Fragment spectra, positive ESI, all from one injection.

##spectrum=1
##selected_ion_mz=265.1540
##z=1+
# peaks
1. 72.0810[36]
2. 84.0444[127] C4H6NO+ (C10H15NO2 lost)
3. 91.0542[88] C7H7+ (C7H14N2O3 lost)
4. 120.0808[1000] C8H10N+ (C6H11NO3 lost)
5. 122.0712[38]
6. 129.0658[77] C5H9N2O2+ (C9H12O lost)
7. 130.0499[590] C5H8NO3+ (C9H13N lost)
8. 136.0757[98] C8H10NO+ (C6H11NO2 lost)
9. 147.0764[65] C5H11N2O3+ (C9H10 lost)
10. 265.1577[67] C14H21N2O3+ (precursor)
-> Composition C14H21N2O3+; not identified further. Class: Carboxylic acids and derivatives. RT 86 s.

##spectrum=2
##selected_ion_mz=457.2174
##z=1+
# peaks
1. 70.0655[233] C4H8N+
2. 86.0965[316] C5H12N+
3. 136.0757[688] C8H10NO+
4. 187.0753[140] C12H11O2+
5. 210.1118[252] C11H16NO3+
6. 280.1162[161] C14H18NO5+ (C7H15NO4 lost)
7. 295.1656[142] C15H23N2O4+ (C6H10O5 lost)
8. 373.1761[1000] C20H25N2O5+ (CH8O4 lost)
9. 403.1861[197] C21H27N2O6+ (3 H2O lost)
10. 421.1961[259] C21H29N2O7+ (2 H2O lost)
-> Likely formula C21H32N2O9 ([M+H]+, ion C21H33N2O9+). Class: Carboxylic acids and derivatives. RT 94 s.

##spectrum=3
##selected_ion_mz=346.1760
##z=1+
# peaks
1. 86.0965[443] C5H12N+
2. 130.0650[76] C9H8N+
3. 144.0807[80] C10H10N+
4. 146.0600[233] C9H8NO+
5. 158.0600[96] C10H8NO+ (C8H16N2O3 lost)
6. 159.0916[155] C10H11N2+ (C8H13NO4 lost)
7. 171.0916[233] C11H11N2+ (C7H13NO4 lost)
8. 187.0865[1000] C11H11N2O+ (C7H13NO3 lost)
9. 188.0707[433] C11H10NO2+ (C7H14N2O2 lost)
10. 233.0920[624] C12H13N2O3+ (C6H11NO lost)
-> Likely formula C18H23N3O4 ([M+H]+, ion C18H24N3O4+). Class: Carboxylic acids and derivatives. RT 94 s.

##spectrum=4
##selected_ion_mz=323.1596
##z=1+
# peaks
1. 132.0808[280] C9H10N+ (C7H13NO5 lost)
2. 144.0808[59] C10H10N+ (C6H13NO5 lost)
3. 178.0862[1000] C10H12NO2+ (C6H11NO3 lost)
4. 179.0897[72]
5. 186.0915[48] C12H12NO+ (C4H11NO4 lost)
6. 277.0958[61]
7. 304.1439[158]
8. 305.1462[48]
9. 306.1330[74] C16H20NO5+ (NH3 lost)
10. 323.1594[129] C16H23N2O5+ (precursor)
-> Likely formula C16H22N2O5 ([M+H]+, ion C16H23N2O5+). Class: Carboxylic acids and derivatives. RT 97 s.
Ranked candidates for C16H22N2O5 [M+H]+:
- CC(C)C(NC(=O)C(Cc1ccccc1)NCC(=O)O)C(=O)O (in silico) 17%
- CC(C)C(NC(=O)CNC(Cc1ccccc1)C(=O)O)C(=O)O 6%
- CC(C)C(NC(=O)C(N)C(Cc1ccccc1)C(=O)O)C(=O)O 4%
- something else 73%

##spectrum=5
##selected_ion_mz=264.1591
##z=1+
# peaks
1. 70.0654[31] C4H8N+ (C11H14O3 lost)
2. 84.0445[27] C4H6NO+ (C11H16O2 lost)
3. 104.0528[55]
4. 116.0706[63] C5H10NO2+ (C10H12O lost)
5. 120.0808[496] C8H10N+ (C7H12O3 lost)
6. 122.0713[26]
7. 130.0499[138] C5H8NO3+ (C10H14 lost)
8. 136.0756[26] C8H10NO+ (C7H12O2 lost)
9. 220.1333[43] C13H18NO2+ (C2H4O lost)
10. 264.1592[1000] C15H22NO3+ (precursor)
-> Composition C15H22NO3+; not identified further. RT 99 s.

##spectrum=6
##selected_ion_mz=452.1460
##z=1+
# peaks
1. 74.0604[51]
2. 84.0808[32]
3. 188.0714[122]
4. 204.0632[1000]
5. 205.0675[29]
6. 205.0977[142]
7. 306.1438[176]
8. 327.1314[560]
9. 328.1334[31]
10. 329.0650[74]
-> Unassigned. RT 106 s.

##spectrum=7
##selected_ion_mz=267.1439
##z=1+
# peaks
1. 59.0496[270] C3H7O+
2. 72.0811[87]
3. 86.0965[76]
4. 89.0598[262] C4H9O2+ (C7H14O5 lost)
5. 117.0547[1000] C5H9O3+ (C6H14O4 lost)
6. 120.0810[83]
7. 133.0860[133]
8. 181.0175[64]
9. 199.0278[122]
10. 244.9357[64]
-> Likely formula C11H22O7 ([M+H]+, ion C11H23O7+). Class: Carboxylic acids and derivatives. RT 110 s.
Ranked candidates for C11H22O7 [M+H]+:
- COC(=O)COCCOCCOCCOCCO 26%
- something else 74%

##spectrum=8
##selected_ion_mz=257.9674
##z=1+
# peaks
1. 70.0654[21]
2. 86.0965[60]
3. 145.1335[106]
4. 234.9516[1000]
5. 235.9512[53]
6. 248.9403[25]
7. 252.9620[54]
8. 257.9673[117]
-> Unknown. RT 115 s.

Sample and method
Organism: Homo sapiens
MS platform: Q Exactive
Study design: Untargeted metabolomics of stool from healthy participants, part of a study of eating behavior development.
Method: C18 RP-UHPLC, Q Exactive, positive mode
Clinical group: healthy
Material: stool
Extract: ethanol-water (9:1)
Dataset: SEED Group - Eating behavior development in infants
